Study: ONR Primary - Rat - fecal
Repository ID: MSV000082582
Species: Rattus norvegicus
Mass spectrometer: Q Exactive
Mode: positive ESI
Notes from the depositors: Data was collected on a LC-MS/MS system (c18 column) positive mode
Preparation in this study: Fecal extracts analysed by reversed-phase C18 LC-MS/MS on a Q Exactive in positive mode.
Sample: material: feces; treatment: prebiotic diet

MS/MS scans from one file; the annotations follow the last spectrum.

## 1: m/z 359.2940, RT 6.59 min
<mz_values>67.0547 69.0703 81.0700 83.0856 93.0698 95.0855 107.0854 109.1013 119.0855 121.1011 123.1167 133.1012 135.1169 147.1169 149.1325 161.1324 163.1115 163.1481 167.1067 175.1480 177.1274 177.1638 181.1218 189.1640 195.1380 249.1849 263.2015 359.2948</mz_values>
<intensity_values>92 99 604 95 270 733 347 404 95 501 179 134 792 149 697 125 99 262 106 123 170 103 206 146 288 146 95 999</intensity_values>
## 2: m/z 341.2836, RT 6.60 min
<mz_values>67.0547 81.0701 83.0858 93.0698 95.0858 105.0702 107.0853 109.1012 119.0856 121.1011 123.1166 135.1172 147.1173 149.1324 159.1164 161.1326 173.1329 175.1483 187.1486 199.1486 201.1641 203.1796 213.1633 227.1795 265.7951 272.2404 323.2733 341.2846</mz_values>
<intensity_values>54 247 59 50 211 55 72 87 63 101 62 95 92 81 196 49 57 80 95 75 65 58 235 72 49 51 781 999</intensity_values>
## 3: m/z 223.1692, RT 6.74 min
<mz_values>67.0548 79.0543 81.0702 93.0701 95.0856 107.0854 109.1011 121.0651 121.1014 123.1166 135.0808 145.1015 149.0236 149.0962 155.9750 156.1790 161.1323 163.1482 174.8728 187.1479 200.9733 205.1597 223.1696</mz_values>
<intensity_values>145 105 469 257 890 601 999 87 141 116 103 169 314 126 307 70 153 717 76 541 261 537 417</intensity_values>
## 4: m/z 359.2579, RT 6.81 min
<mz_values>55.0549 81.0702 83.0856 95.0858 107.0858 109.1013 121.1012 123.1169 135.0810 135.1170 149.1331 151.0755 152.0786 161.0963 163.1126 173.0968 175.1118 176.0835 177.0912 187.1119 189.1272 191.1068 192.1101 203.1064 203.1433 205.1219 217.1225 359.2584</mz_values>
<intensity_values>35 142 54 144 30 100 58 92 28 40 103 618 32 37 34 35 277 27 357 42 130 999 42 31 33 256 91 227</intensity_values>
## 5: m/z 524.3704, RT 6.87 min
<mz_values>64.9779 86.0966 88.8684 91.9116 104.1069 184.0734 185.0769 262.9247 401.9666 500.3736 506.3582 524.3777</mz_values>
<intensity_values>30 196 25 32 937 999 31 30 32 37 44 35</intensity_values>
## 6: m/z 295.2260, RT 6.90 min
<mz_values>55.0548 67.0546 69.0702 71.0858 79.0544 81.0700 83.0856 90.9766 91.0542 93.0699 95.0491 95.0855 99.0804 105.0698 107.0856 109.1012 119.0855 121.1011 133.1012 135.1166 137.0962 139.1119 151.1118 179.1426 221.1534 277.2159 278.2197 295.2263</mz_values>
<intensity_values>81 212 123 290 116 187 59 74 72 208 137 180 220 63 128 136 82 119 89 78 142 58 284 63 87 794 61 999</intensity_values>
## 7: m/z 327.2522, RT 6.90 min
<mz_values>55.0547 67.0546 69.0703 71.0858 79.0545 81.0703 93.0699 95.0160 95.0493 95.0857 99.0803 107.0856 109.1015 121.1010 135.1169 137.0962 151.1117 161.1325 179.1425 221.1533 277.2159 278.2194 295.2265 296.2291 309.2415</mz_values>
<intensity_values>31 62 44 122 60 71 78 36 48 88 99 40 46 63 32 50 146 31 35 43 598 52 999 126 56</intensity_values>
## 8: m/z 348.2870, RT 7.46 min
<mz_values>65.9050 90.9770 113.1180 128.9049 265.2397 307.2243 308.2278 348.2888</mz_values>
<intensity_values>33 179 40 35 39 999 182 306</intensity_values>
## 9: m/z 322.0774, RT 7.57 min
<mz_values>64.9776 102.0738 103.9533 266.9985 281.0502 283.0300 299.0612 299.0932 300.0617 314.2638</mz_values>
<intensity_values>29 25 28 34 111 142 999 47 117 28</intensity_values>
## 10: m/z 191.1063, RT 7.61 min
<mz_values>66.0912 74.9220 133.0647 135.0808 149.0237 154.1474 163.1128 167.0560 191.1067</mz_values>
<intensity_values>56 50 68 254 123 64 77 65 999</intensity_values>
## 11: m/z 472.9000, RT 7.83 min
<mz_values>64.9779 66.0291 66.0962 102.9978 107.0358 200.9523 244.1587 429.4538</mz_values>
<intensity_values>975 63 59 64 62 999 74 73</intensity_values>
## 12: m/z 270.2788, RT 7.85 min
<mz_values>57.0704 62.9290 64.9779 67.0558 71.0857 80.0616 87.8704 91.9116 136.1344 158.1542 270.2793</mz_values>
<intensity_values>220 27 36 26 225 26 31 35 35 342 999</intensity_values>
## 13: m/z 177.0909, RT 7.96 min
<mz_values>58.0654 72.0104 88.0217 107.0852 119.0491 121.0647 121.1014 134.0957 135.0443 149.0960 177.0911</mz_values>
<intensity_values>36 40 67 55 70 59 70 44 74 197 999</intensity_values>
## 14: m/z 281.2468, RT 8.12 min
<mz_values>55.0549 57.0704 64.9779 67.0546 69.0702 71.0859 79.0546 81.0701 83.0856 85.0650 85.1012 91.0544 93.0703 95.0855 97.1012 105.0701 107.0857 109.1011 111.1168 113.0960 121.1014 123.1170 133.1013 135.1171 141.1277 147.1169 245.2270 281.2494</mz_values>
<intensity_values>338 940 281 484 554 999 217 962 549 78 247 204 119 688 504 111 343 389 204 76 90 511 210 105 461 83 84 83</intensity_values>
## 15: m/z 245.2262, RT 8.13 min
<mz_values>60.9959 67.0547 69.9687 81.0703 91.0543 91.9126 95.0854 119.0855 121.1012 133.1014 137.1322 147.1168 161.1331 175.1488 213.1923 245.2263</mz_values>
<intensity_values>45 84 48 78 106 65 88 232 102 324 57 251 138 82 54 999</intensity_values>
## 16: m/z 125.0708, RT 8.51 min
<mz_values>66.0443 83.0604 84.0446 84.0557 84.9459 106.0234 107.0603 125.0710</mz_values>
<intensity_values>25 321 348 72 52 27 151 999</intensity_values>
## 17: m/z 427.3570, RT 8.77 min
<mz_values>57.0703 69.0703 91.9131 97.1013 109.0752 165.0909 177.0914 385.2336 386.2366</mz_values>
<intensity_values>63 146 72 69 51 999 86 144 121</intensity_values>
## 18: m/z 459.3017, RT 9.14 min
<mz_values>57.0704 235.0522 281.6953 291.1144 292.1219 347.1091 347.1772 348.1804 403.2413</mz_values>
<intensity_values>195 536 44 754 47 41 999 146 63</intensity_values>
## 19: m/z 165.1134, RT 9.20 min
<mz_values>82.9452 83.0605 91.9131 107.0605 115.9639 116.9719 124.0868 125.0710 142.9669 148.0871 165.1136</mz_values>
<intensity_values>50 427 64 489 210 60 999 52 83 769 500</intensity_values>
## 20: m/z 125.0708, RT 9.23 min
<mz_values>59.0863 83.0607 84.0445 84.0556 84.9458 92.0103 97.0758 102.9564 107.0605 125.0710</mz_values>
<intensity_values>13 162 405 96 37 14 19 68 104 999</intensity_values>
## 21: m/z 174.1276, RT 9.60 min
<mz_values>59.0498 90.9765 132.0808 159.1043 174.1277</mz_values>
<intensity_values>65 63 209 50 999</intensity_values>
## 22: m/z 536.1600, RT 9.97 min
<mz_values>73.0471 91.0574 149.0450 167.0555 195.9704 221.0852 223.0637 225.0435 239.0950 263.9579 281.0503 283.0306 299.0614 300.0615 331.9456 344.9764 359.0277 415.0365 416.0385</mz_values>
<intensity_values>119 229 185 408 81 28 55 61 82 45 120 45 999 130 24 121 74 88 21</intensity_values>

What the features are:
1 (359.2940): Level 2: Lithocholic acid | C24H40O3 | [M+H-H2O]+ | CC12CCC(O)CC1CCC1C2CCC2(C)C(C(C)CCC(=O)O)CCC12. (Lipids and lipid-like molecules > Steroids and steroid derivatives)
2 (341.2836): The ion is C24H37O+. Class: Steroids and steroid derivatives.
3 (223.1692): The ion is C14H23O2+.
Ranked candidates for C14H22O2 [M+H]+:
0.12 CC12CCC3CCCCC3(C)C1CC(=O)O2
0.06 13-ethyl-1-oxacyclotrideca-6,9-dien-2-one, CCC1CCC=CCC=CCCCC(=O)O1
0.05 2,6,6-trimethyl-8-oxatricyclo[5.4.1.01,5]dodecan-9-one, CC1CCC2C(C)(C)C3CC12CCC(=O)O3
0.77 something else
4 (359.2579): Peaks explained: 191.1068 C12H15O2+, 177.0912 C11H13O2+, 151.0755 C9H11O2+. The ion is C23H35O3+.
5 (524.3704): lysophosphatidylcholine; LPC 18:0; C26H54NO7P; [M+H]+.
6 (295.2260): The ion is C18H31O3+. Class: Fatty Acyls.
7 (327.2522): Likely formula C19H34O4 ([M+H]+, ion C19H35O4+).
8 (348.2870): Not annotated.
9 (322.0774): No annotation.
10 (191.1063): Peaks explained: 163.1128 C11H15O+, 135.0808 C9H11O+, 133.0647 C9H9O+. The ion is C12H15O2+.
11 (472.9000): No annotation.
12 (270.2788): Likely formula C17H35NO ([M+H]+, ion C17H36NO+).
Ranked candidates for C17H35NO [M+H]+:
0.28 N,N-bis(2-ethylhexyl)formamide, CCCCC(CC)CN(C=O)CC(CC)CCCC
0.06 N,N-dioctylformamide, CCCCCCCCN(C=O)CCCCCCCC
0.04 N-octylnonanamide, CCCCCCCCNC(=O)CCCCCCCC
0.62 something else
13 (177.0909): Assigned ions: 149.0960 C10H13O+, 135.0443 C8H7O2+, 121.1014 C9H13+, 121.0647 C8H9O+, 119.0491 C8H7O+, 107.0852 C8H11+. The ion is C11H13O2+.
14 (281.2468): The ion is C18H33O2+. Class: Fatty Acyls.
15 (245.2262): The ion is C18H29+.
16 (125.0708): Main product ions: 107.0603 C6H7N2+, 84.0446 C4H6NO+, 83.0604 C4H7N2+. The ion is C6H9N2O+.
17 (427.3570): Main product ions: 177.0914 C11H13O2+, 165.0909 C10H13O2+, 69.0703 C5H9+. The ion is C29H47O2+.
Ranked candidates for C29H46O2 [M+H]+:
0.30 CC(C)=CCCC(C)=CCCC(C)CCCC1(C)CCc2c(C)c(O)c(C)c(C)c2O1
0.06 CC(C)=CCCC(C)=CCCC(C)=CCCC(C)CCc1c(C)c(O)c(C)c(C)c1O
0.64 something else
18 (459.3017): Likely formula C28H43O3P ([M+H]+, ion C28H44O3P+). Class: Benzene and substituted derivatives.
Ranked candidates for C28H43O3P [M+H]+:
0.49 bis(2,4-ditert-butylphenyl) hydrogen phosphite, CC(C)(C)c1ccc(OP(O)Oc2ccc(C(C)(C)C)cc2C(C)(C)C)c(C(C)(C)C)c1
0.03 bis(3,5-ditert-butylphenyl) hydrogen phosphite, CC(C)(C)c1cc(OP(O)Oc2cc(C(C)(C)C)cc(C(C)(C)C)c2)cc(C(C)(C)C)c1
0.03 bis(3,4-ditert-butylphenyl) hydrogen phosphite, CC(C)(C)c1ccc(OP(O)Oc2ccc(C(C)(C)C)c(C(C)(C)C)c2)cc1C(C)(C)C
0.45 something else
19 (165.1134): The ion is C8H13N4+.
20 (125.0708): The ion is C6H9N2O+.
21 (174.1276): Likely formula C12H15N ([M+H]+, ion C12H16N+).
Ranked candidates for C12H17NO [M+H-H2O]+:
0.10 Pentedrone, CCCC(NC)C(=O)c1ccccc1
0.90 something else
22 (536.1600): No annotation.
